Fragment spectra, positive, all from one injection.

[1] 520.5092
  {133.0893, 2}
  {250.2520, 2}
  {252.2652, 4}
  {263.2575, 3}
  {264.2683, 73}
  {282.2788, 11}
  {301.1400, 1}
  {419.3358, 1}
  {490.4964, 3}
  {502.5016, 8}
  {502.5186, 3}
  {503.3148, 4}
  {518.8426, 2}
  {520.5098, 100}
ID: ceramide; Cer 18:1;O2/16:0; C34H67NO3; [M+H-H2O]+. Retention time: 9.7 min.
Fragment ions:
  520.5098 C34H66NO2+ (precursor)
  502.5016 C34H64NO+ loss of H2O
  490.4964 C33H64NO+ loss of CH2O
  282.2788 C18H36NO+
  264.2683 C18H34N+

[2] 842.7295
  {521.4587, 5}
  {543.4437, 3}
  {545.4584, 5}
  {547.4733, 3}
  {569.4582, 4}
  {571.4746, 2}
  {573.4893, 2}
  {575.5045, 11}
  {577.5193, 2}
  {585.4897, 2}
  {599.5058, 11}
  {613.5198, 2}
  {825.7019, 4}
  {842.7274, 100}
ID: Ion formula C53H96NO6+; adduct and structure open. Class: Glycerolipids. Estimated probability 0.99. Retention time: 9.9 min.
Fragment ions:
  842.7274 C53H96NO6+ (precursor)
  825.7019 C53H93O6+ loss of NH3
  613.5198 C40H69O4+
  599.5058 C39H67O4+
  585.4897 C38H65O4+
  577.5193 C37H69O4+
  575.5045 C37H67O4+
  573.4893 C37H65O4+
  571.4746 C37H63O4+
  569.4582 C37H61O4+
  547.4733 C35H63O4+
  545.4584 C35H61O4+
  543.4437 C35H59O4+

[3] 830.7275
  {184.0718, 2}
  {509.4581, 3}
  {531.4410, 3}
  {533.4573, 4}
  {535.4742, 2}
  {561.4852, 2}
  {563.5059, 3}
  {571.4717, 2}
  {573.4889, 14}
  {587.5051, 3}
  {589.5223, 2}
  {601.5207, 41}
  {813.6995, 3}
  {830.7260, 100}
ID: [M+NH4]+ of TG 49:4, C52H92O6 (rule-based lipid annotation). Retention time: 9.9 min.
Fragment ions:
  830.7260 C52H96NO6+ (precursor)
  813.6995 C52H93O6+ loss of NH3
  601.5207 C39H69O4+
  587.5051 C38H67O4+
  573.4889 C37H65O4+
  571.4717 C37H63O4+
  563.5059 C36H67O4+
  535.4742 C34H63O4+
  533.4573 C34H61O4+
  531.4410 C34H59O4+
  509.4581 C32H61O4+

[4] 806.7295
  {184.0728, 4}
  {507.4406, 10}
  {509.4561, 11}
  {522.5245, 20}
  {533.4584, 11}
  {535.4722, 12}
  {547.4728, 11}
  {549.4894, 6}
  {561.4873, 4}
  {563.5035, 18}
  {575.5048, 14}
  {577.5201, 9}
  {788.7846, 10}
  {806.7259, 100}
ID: Ion formula C50H96NO6+; adduct and structure open. Class: Glycerolipids. Estimated probability 0.98. Retention time: 9.9 min.
Fragment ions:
  806.7259 C50H96NO6+ (precursor)
  577.5201 C37H69O4+
  575.5048 C37H67O4+
  563.5035 C36H67O4+
  561.4873 C36H65O4+
  549.4894 C35H65O4+
  547.4728 C35H63O4+
  535.4722 C34H63O4+
  533.4584 C34H61O4+
  522.5245 C34H68NO2+
  509.4561 C32H61O4+
  507.4406 C32H59O4+

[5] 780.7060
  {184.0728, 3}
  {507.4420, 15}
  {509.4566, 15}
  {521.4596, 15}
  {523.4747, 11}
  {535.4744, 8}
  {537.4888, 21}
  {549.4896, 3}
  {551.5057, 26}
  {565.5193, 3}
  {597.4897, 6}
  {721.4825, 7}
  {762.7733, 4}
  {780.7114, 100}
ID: triacylglycerol; TG 45:1; C48H90O6; [M+NH4]+. Retention time: 10.0 min.
Fragment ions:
  780.7114 C48H94NO6+ (precursor)
  565.5193 C36H69O4+
  551.5057 C35H67O4+
  549.4896 C35H65O4+
  537.4888 C34H65O4+
  535.4744 C34H63O4+
  523.4747 C33H63O4+
  521.4596 C33H61O4+
  509.4566 C32H61O4+
  507.4420 C32H59O4+

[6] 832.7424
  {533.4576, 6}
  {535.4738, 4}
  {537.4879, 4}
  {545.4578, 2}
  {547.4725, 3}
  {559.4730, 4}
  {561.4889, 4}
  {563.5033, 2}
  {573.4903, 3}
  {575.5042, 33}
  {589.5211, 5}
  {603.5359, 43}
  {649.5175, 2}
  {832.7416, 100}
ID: Lipid: TG 49:3 (C52H94O6, [M+NH4]+). Retention time: 10.1 min.
Fragment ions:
  832.7416 C52H98NO6+ (precursor)
  603.5359 C39H71O4+
  589.5211 C38H69O4+
  575.5042 C37H67O4+
  573.4903 C37H65O4+
  563.5033 C36H67O4+
  561.4889 C36H65O4+
  559.4730 C36H63O4+
  547.4725 C35H63O4+
  545.4578 C35H61O4+
  537.4879 C34H65O4+
  535.4738 C34H63O4+
  533.4576 C34H61O4+

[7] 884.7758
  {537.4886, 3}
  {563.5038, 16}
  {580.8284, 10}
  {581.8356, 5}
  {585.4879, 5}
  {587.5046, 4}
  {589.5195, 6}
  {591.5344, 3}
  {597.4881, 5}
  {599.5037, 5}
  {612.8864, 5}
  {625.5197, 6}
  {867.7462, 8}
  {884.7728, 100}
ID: [M+NH4]+ of TG 53:5, C56H98O6 (rule-based lipid annotation). Retention time: 10.2 min.
Fragment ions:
  884.7728 C56H102NO6+ (precursor)
  867.7462 C56H99O6+ loss of NH3
  625.5197 C41H69O4+
  599.5037 C39H67O4+
  597.4881 C39H65O4+
  591.5344 C38H71O4+
  589.5195 C38H69O4+
  587.5046 C38H67O4+
  585.4879 C38H65O4+
  563.5038 C36H67O4+
  537.4886 C34H65O4+

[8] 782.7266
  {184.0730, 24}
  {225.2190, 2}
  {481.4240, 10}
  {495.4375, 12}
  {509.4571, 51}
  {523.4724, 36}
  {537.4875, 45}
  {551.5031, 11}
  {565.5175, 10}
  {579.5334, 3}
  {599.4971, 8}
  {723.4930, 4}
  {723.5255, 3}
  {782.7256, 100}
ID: [M+NH4]+ of TG 45:0, C48H92O6 (rule-based lipid annotation). Retention time: 10.2 min.
Fragment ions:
  782.7256 C48H96NO6+ (precursor)
  579.5334 C37H71O4+
  565.5175 C36H69O4+
  551.5031 C35H67O4+
  537.4875 C34H65O4+
  523.4724 C33H63O4+
  509.4571 C32H61O4+
  495.4375 C31H59O4+
  481.4240 C30H57O4+
  225.2190 C15H29O+

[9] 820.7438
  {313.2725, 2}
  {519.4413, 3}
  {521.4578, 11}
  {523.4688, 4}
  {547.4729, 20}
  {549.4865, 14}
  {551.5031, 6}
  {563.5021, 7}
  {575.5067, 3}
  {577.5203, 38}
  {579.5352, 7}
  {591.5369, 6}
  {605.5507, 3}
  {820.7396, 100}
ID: Lipid: TG 48:2 (C51H94O6, [M+NH4]+). Retention time: 10.2 min.
Fragment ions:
  820.7396 C51H98NO6+ (precursor)
  605.5507 C39H73O4+
  591.5369 C38H71O4+
  579.5352 C37H71O4+
  577.5203 C37H69O4+
  575.5067 C37H67O4+
  563.5021 C36H67O4+
  551.5031 C35H67O4+
  549.4865 C35H65O4+
  547.4729 C35H63O4+
  523.4688 C33H63O4+
  521.4578 C33H61O4+
  519.4413 C33H59O4+
  313.2725 C19H37O3+

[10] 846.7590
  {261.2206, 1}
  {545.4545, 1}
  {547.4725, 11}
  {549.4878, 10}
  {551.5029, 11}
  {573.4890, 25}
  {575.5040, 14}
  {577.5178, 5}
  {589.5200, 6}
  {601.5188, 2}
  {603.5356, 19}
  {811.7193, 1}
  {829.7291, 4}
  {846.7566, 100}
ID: Level 3: TG 50:3 | C53H96O6 | [M+NH4]+. Retention time: 10.2 min.
Fragment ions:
  846.7566 C53H100NO6+ (precursor)
  829.7291 C53H97O6+ loss of NH3
  811.7193 C53H95O5+ loss of H2O + NH3
  603.5356 C39H71O4+
  601.5188 C39H69O4+
  589.5200 C38H69O4+
  577.5178 C37H69O4+
  575.5040 C37H67O4+
  573.4890 C37H65O4+
  551.5029 C35H67O4+
  549.4878 C35H65O4+
  547.4725 C35H63O4+
  545.4545 C35H61O4+
  261.2206 C18H29O+

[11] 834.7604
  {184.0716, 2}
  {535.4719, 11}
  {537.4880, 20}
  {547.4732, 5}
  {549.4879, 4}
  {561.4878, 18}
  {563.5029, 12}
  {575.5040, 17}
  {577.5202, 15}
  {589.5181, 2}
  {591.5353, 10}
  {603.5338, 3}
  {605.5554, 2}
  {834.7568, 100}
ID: Level 3: TG 49:2 | C52H96O6 | [M+NH4]+. Retention time: 10.2 min.
Fragment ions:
  834.7568 C52H100NO6+ (precursor)
  605.5554 C39H73O4+
  603.5338 C39H71O4+
  591.5353 C38H71O4+
  589.5181 C38H69O4+
  577.5202 C37H69O4+
  575.5040 C37H67O4+
  563.5029 C36H67O4+
  561.4878 C36H65O4+
  549.4879 C35H65O4+
  547.4732 C35H63O4+
  537.4880 C34H65O4+
  535.4719 C34H63O4+

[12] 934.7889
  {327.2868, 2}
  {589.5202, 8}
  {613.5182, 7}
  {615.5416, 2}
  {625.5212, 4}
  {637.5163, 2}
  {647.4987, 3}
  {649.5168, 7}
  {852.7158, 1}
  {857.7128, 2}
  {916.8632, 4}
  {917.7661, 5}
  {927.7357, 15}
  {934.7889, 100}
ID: Level 3: TG 57:8 | C60H100O6 | [M+NH4]+. Retention time: 10.3 min.
Fragment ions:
  934.7889 C60H104NO6+ (precursor)
  917.7661 C60H101O6+ loss of NH3
  852.7158 C58H94NO3+ loss of C2H10O3
  649.5168 C43H69O4+
  647.4987 C43H67O4+
  637.5163 C42H69O4+
  625.5212 C41H69O4+
  613.5182 C40H69O4+
  589.5202 C38H69O4+
  327.2868 C20H39O3+

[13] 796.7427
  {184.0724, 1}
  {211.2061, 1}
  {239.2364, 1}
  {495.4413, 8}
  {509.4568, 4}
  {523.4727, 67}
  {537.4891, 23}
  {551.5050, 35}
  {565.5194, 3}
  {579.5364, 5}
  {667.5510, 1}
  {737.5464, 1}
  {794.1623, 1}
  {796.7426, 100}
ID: Lipid: TG 46:0 (C49H94O6, [M+NH4]+). Retention time: 10.3 min.
Fragment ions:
  796.7426 C49H98NO6+ (precursor)
  579.5364 C37H71O4+
  565.5194 C36H69O4+
  551.5050 C35H67O4+
  537.4891 C34H65O4+
  523.4727 C33H63O4+
  509.4568 C32H61O4+
  495.4413 C31H59O4+

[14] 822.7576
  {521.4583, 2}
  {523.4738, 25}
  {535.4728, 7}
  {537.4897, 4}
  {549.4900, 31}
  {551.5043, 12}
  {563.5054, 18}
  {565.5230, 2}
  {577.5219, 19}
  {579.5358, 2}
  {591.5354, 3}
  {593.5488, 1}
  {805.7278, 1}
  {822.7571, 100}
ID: Lipid: TG 48:1 (C51H96O6, [M+NH4]+). Retention time: 10.3 min.
Fragment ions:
  822.7571 C51H100NO6+ (precursor)
  591.5354 C38H71O4+
  579.5358 C37H71O4+
  577.5219 C37H69O4+
  565.5230 C36H69O4+
  563.5054 C36H67O4+
  551.5043 C35H67O4+
  549.4900 C35H65O4+
  537.4897 C34H65O4+
  535.4728 C34H63O4+
  523.4738 C33H63O4+
  521.4583 C33H61O4+

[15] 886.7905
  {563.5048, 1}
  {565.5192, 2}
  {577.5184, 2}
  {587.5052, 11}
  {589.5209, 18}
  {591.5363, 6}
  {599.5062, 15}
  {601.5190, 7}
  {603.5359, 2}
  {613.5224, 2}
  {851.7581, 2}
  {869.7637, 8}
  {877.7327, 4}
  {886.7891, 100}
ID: [M+NH4]+ of TG 53:4, C56H100O6 (rule-based lipid annotation). Retention time: 10.3 min.
Fragment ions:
  886.7891 C56H104NO6+ (precursor)
  869.7637 C56H101O6+ loss of NH3
  613.5224 C40H69O4+
  603.5359 C39H71O4+
  601.5190 C39H69O4+
  599.5062 C39H67O4+
  591.5363 C38H71O4+
  589.5209 C38H69O4+
  587.5052 C38H67O4+
  577.5184 C37H69O4+
  565.5192 C36H69O4+
  563.5048 C36H67O4+

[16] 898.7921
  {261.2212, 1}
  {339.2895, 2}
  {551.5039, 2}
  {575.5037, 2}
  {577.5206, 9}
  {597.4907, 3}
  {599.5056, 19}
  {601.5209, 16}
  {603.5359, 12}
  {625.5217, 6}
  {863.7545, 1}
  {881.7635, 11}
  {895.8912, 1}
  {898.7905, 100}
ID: Level 3: TG 54:5 | C57H100O6 | [M+NH4]+. Retention time: 10.3 min.
Fragment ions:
  898.7905 C57H104NO6+ (precursor)
  881.7635 C57H101O6+ loss of NH3
  863.7545 C57H99O5+ loss of H2O + NH3
  625.5217 C41H69O4+
  603.5359 C39H71O4+
  601.5209 C39H69O4+
  599.5056 C39H67O4+
  597.4907 C39H65O4+
  577.5206 C37H69O4+
  575.5037 C37H67O4+
  551.5039 C35H67O4+
  339.2895 C21H39O3+
  261.2212 C18H29O+

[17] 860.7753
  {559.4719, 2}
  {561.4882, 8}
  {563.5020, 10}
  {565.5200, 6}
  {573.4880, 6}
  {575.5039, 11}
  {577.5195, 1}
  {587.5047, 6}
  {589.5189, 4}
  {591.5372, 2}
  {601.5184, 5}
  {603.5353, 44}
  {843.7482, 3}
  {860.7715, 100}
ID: Level 3: TG 51:3 | C54H98O6 | [M+NH4]+. Retention time: 10.3 min.
Fragment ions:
  860.7715 C54H102NO6+ (precursor)
  843.7482 C54H99O6+ loss of NH3
  603.5353 C39H71O4+
  601.5184 C39H69O4+
  591.5372 C38H71O4+
  589.5189 C38H69O4+
  587.5047 C38H67O4+
  575.5039 C37H67O4+
  573.4880 C37H65O4+
  565.5200 C36H69O4+
  563.5020 C36H67O4+
  561.4882 C36H65O4+

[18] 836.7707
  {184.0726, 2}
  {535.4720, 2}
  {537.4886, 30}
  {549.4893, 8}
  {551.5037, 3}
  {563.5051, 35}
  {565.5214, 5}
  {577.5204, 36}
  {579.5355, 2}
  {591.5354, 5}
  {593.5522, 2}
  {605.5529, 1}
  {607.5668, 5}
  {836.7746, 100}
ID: [M+NH4]+ of TG 49:1, C52H98O6 (rule-based lipid annotation). Retention time: 10.4 min.
Fragment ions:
  836.7746 C52H102NO6+ (precursor)
  607.5668 C39H75O4+
  593.5522 C38H73O4+
  591.5354 C38H71O4+
  579.5355 C37H71O4+
  577.5204 C37H69O4+
  565.5214 C36H69O4+
  563.5051 C36H67O4+
  551.5037 C35H67O4+
  549.4893 C35H65O4+
  537.4886 C34H65O4+
  535.4720 C34H63O4+

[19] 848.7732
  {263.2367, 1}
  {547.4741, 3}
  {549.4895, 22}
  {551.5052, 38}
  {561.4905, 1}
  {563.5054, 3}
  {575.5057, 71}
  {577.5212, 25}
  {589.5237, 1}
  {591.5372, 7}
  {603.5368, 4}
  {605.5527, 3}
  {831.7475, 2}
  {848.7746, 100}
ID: Lipid: TG 50:2 (C53H98O6, [M+NH4]+). Retention time: 10.4 min.
Fragment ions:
  848.7746 C53H102NO6+ (precursor)
  603.5368 C39H71O4+
  591.5372 C38H71O4+
  577.5212 C37H69O4+
  575.5057 C37H67O4+
  551.5052 C35H67O4+
  549.4895 C35H65O4+

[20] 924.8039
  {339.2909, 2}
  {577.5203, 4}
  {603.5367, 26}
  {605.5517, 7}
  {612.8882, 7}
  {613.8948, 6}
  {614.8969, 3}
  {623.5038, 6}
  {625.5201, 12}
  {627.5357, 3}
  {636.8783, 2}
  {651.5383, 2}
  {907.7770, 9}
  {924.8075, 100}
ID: triacylglycerol; TG 56:6; C59H102O6; [M+NH4]+. Retention time: 10.4 min.
Fragment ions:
  924.8075 C59H106NO6+ (precursor)
  907.7770 C59H103O6+ loss of NH3
  651.5383 C43H71O4+
  627.5357 C41H71O4+
  625.5201 C41H69O4+
  623.5038 C41H67O4+
  605.5517 C39H73O4+
  603.5367 C39H71O4+
  577.5203 C37H69O4+
  339.2909 C21H39O3+

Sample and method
Organism or sample type: Ovis aries
Treatment: gestational BPA
Dose: high
Material: plasma
Project: Metabolomics Workbench ST000686 - GNPS - Lipodomics and Gestational bisphenol A (BPA) exposure
